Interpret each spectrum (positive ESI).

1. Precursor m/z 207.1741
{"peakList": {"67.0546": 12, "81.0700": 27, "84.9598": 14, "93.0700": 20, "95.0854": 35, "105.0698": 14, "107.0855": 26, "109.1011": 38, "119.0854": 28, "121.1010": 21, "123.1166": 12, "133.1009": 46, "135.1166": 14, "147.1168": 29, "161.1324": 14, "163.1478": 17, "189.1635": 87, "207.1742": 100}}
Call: Ion formula C14H23O+; adduct and structure open. Estimated probability 1.00. It comes off at 3.9 min.
Peak formulas, by exact mass: 67.0546: C5H7+; 81.0700: C6H9+; 93.0700: C7H9+; 95.0854: C7H11+; 105.0698: C8H9+; 107.0855: C8H11+; 109.1011: C8H13+; 119.0854: C9H11+; 121.1010: C9H13+; 123.1166: C9H15+; 133.1009: C10H13+; 135.1166: C10H15+; 147.1168: C11H15+; 161.1324: C12H17+; 163.1478: C12H19+; 189.1635: C14H21+; 207.1742: precursor

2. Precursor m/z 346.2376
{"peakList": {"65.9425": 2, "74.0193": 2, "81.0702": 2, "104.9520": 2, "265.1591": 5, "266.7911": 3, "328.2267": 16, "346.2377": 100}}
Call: Ion formula C21H32NO3+; adduct and structure open. Estimated probability 0.96. It comes off at 3.9 min.
Possible structures for C21H31NO3 [M+H]+ (probability): CC12CCC3C(CC4(O)C5CCN4CCC35C)C1CC1OC(=O)CC12 (0.11); C=C1C2CCC3(C1O)C1CC4C5(C)CCC(O)C4(C1N(C)C5)C3C2O (0.08); C=C1C2CC3(C1O)C1CC4C5CCC(O)C4(C1N(CC)C5)C3CC2O (0.04); other (0.77)
Peak formulas, by exact mass: 81.0702: C6H9+; 265.1591: C19H21O+; 328.2267: C21H30NO2+; 346.2377: precursor

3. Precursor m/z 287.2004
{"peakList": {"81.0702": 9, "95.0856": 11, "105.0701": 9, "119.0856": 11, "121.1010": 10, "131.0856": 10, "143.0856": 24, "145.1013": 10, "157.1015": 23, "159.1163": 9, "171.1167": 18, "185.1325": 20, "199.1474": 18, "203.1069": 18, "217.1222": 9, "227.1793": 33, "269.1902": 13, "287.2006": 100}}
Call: Ion formula C19H27O2+; adduct and structure open. Estimated probability 1.00. It comes off at 4.3 min.
Peak formulas, by exact mass: 81.0702: C6H9+; 95.0856: C7H11+; 105.0701: C8H9+; 119.0856: C9H11+; 121.1010: C9H13+; 131.0856: C10H11+; 143.0856: C11H11+; 145.1013: C11H13+; 157.1015: C12H13+; 159.1163: C12H15+; 171.1167: C13H15+; 185.1325: C14H17+; 199.1474: C15H19+; 203.1069: C13H15O2+; 217.1222: C14H17O2+; 227.1793: C17H23+; 269.1902: C19H25O+; 287.2006: precursor

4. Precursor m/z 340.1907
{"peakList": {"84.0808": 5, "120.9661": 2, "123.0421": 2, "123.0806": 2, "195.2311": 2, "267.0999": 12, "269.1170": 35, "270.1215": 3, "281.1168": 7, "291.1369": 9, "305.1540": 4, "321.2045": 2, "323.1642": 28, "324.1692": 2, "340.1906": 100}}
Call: Ion formula C21H26NO3+; adduct and structure open. Estimated probability 0.93. It comes off at 4.3 min.
Peak formulas, by exact mass: 84.0808: C5H10N+; 123.0806: C8H11O+; 269.1170: C17H17O3+; 281.1168: C18H17O3+; 291.1369: C20H19O2+; 305.1540: C21H21O2+; 323.1642: C21H23O3+; 340.1906: precursor

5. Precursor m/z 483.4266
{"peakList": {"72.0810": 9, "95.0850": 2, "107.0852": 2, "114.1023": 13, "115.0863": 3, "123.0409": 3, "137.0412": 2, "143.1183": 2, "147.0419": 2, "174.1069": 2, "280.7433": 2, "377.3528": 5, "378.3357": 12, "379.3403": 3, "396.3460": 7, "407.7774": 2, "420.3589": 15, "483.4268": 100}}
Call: Ion C27H55N4O3+, likely [M+H]+ of C27H54N4O3; structure open. Estimated probability 0.90. It comes off at 4.6 min.
Possible structures for C27H54N4O3 [M+H]+ (probability): N=C(N)NCCCCNC(=O)CCCCCCCCCCCCCCCCCCCCC(=O)O (in silico) (0.13); CN(C)C(=N)NCCCCNC(=O)CCCCCCCCCCCCCCCCCCC(=O)O (in silico) (0.08); other (0.79)
Peak formulas, by exact mass: 72.0810: C4H10N+; 95.0850: C7H11+; 107.0852: C8H11+; 114.1023: C5H12N3+; 115.0863: C5H11N2O+; 143.1183: C7H15N2O+; 377.3528: C24H45N2O+; 378.3357: C24H44NO2+; 420.3589: C25H46N3O2+; 483.4268: precursor

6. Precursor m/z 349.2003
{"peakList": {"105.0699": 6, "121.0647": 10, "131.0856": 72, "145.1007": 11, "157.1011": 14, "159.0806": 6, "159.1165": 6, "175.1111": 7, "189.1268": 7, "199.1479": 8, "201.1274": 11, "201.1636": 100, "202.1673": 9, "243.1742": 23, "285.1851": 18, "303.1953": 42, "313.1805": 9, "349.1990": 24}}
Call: Ion C20H29O5+, likely [M+H]+ of C20H28O5; structure open. Estimated probability 0.82. It comes off at 4.7 min.
Peak formulas, by exact mass: 105.0699: C8H9+; 121.0647: C8H9O+; 131.0856: C10H11+; 145.1007: C11H13+; 157.1011: C12H13+; 159.0806: C11H11O+; 159.1165: C12H15+; 175.1111: C12H15O+; 189.1268: C13H17O+; 199.1479: C15H19+; 201.1274: C14H17O+; 201.1636: C15H21+; 243.1742: C17H23O+; 285.1851: C19H25O2+; 303.1953: C19H27O3+; 313.1805: C20H25O3+; 349.1990: precursor

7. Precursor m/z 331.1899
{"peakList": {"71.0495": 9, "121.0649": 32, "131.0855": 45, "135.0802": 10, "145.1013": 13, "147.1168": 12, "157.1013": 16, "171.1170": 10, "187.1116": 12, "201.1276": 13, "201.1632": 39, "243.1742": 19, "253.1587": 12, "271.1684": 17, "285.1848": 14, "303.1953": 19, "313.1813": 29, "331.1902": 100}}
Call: Ion formula C20H27O4+; adduct and structure open. Estimated probability 0.99. It comes off at 4.8 min.
Peak formulas, by exact mass: 71.0495: C4H7O+; 121.0649: C8H9O+; 131.0855: C10H11+; 135.0802: C9H11O+; 145.1013: C11H13+; 147.1168: C11H15+; 157.1013: C12H13+; 171.1170: C13H15+; 187.1116: C13H15O+; 201.1276: C14H17O+; 201.1632: C15H21+; 243.1742: C17H23O+; 253.1587: C18H21O+; 271.1684: C18H23O2+; 285.1848: C19H25O2+; 303.1953: C19H27O3+; 331.1902: precursor

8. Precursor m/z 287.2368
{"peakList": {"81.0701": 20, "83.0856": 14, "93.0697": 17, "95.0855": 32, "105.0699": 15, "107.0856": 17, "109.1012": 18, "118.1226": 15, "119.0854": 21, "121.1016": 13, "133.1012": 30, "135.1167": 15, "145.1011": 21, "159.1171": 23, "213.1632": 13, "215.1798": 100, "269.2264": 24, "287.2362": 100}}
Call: Ion formula C20H31O+; adduct and structure open. Estimated probability 0.99. It comes off at 5.1 min.
Peak formulas, by exact mass: 81.0701: C6H9+; 83.0856: C6H11+; 93.0697: C7H9+; 95.0855: C7H11+; 105.0699: C8H9+; 107.0856: C8H11+; 109.1012: C8H13+; 119.0854: C9H11+; 121.1016: C9H13+; 133.1012: C10H13+; 135.1167: C10H15+; 145.1011: C11H13+; 159.1171: C12H15+; 213.1632: C16H21+; 215.1798: C16H23+; 269.2264: C20H29+; 287.2362: precursor

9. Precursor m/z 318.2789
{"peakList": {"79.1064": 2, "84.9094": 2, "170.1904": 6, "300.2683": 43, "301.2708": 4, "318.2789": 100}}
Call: Ion formula C21H36NO+; adduct and structure open. Estimated probability 1.00. It comes off at 5.3 min.
Peak formulas, by exact mass: 170.1904: C11H24N+; 300.2683: C21H34N+; 318.2789: precursor

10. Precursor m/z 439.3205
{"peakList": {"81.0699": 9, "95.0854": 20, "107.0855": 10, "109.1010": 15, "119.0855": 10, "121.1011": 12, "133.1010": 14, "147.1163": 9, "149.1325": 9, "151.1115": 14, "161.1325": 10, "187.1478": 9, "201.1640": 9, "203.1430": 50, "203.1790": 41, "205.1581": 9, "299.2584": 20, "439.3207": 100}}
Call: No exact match. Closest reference: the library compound, CC(=CCCC(C)C1CCC2(C)C3=CCC4C(C)(C)C(=O)CCC4(C)C3CCC12C)C(=O)O ([M+H-H2O]+ 437.3414), shifted by +1.9793 (+O -CH2). Ion formula C29H43O3+. The formula is firmer than the structure. It comes off at 5.9 min.
Peak formulas, by exact mass: 81.0699: C6H9+; 95.0854: C7H11+; 107.0855: C8H11+; 109.1010: C8H13+; 119.0855: C9H11+; 121.1011: C9H13+; 133.1010: C10H13+; 147.1163: C11H15+; 149.1325: C11H17+; 151.1115: C10H15O+; 161.1325: C12H17+; 187.1478: C14H19+; 201.1640: C15H21+; 203.1430: C14H19O+; 203.1790: C15H23+; 205.1581: C14H21O+; 439.3207: precursor

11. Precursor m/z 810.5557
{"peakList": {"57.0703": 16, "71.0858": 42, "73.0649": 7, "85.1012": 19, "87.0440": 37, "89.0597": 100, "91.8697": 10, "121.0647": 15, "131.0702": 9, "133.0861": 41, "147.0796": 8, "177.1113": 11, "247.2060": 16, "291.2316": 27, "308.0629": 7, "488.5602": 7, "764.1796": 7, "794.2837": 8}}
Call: Ion C41H80NO14+, likely [M+NH4]+ of C41H76O14; structure open. Estimated probability 0.92. It comes off at 6.7 min.
Possible structures for C41H76O14 [M+NH4]+ (probability): CCCCCCCCCc1ccc(OCCOCCOCCOCCOCCOCCOCCOCCOCCOCCOCCOCCOCCO)cc1 (0.46); CCCCCCC(C)(C)c1ccc(OCCOCCOCCOCCOCCOCCOCCOCCOCCOCCOCCOCCOCCO)cc1 (0.07); CCC(C)CCC(CC)c1ccc(OCCOCCOCCOCCOCCOCCOCCOCCOCCOCCOCCOCCOCCO)cc1 (0.05); CCCCCC(C)(CC)c1ccc(OCCOCCOCCOCCOCCOCCOCCOCCOCCOCCOCCOCCOCCO)cc1 (0.04); other (0.38)
Peak formulas, by exact mass: 57.0703: C4H9+; 71.0858: C5H11+; 73.0649: C4H9O+; 85.1012: C6H13+; 87.0440: C4H7O2+; 89.0597: C4H9O2+; 121.0647: C8H9O+; 131.0702: C6H11O3+; 133.0861: C6H13O3+; 147.0796: C10H11O+; 177.1113: C8H17O4+; 247.2060: C17H27O+; 291.2316: C19H31O2+

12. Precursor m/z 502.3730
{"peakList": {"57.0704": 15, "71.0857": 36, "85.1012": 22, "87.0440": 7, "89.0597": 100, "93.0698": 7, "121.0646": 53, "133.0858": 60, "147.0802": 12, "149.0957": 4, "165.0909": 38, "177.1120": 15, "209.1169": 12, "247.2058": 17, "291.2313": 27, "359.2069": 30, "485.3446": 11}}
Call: Ion formula C27H52NO7+; adduct and structure open. Estimated probability 1.00. It comes off at 6.9 min.
Peak formulas, by exact mass: 57.0704: C4H9+; 71.0857: C5H11+; 85.1012: C6H13+; 87.0440: C4H7O2+; 93.0698: C7H9+; 121.0646: C8H9O+; 147.0802: C10H11O+; 149.0957: C10H13O+; 165.0909: C10H13O2+; 209.1169: C12H17O3+; 247.2058: C17H27O+; 359.2069: C18H31O7+

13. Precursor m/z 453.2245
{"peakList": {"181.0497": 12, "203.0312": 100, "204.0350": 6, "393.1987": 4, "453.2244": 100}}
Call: Ion C25H34NaO6+, likely [M+Na]+ of C25H34O6; structure open. Estimated probability 0.98. It comes off at 7.0 min.
Possible structures for C25H34O6 [M+Na]+ (probability): Myrothecisin C, CC(=O)OC1CC=C2C(CCC(C)C2(C)Cc2c(O)cc(CO)c(C=O)c2O)C1(C)C (0.16); Stachybotrysin B, CC(=O)OC1CCC2(C)C(CCC(C)C23Cc2c(O)cc(CO)c(C=O)c2O3)C1(C)C (0.09); Hongoquercin B, CC(=O)OC1CCC2(C)C3Cc4c(cc(C)c(C(=O)O)c4O)OC3(C)CCC2C1(C)C (0.05); other (0.70)
Peak formulas, by exact mass: 181.0497: C9H9O4+; 203.0312: C9H8NaO4+; 453.2244: precursor

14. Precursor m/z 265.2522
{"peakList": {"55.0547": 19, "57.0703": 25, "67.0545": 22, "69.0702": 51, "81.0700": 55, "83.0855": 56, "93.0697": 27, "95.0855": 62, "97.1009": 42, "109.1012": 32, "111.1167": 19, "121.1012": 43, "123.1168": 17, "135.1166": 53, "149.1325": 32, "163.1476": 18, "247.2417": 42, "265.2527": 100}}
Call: Ion formula C18H33O+; adduct and structure open. Estimated probability 1.00. It comes off at 7.8 min.
Peak formulas, by exact mass: 55.0547: C4H7+; 57.0703: C4H9+; 67.0545: C5H7+; 69.0702: C5H9+; 81.0700: C6H9+; 83.0855: C6H11+; 93.0697: C7H9+; 95.0855: C7H11+; 97.1009: C7H13+; 109.1012: C8H13+; 111.1167: C8H15+; 121.1012: C9H13+; 123.1168: C9H15+; 135.1166: C10H15+; 149.1325: C11H17+; 163.1476: C12H19+; 247.2417: C18H31+; 265.2527: precursor

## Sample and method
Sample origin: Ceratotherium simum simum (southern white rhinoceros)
Acquired on: Q Exactive
Sample metadata: sex: male; material: feces; health: healthy; extract: methanol-water (1:1); method: C18 reverse phase, positive ESI, Q Exactive
Project: SD Zoo - Rhino fecal samples 2019
Tags: Rhino, fecal
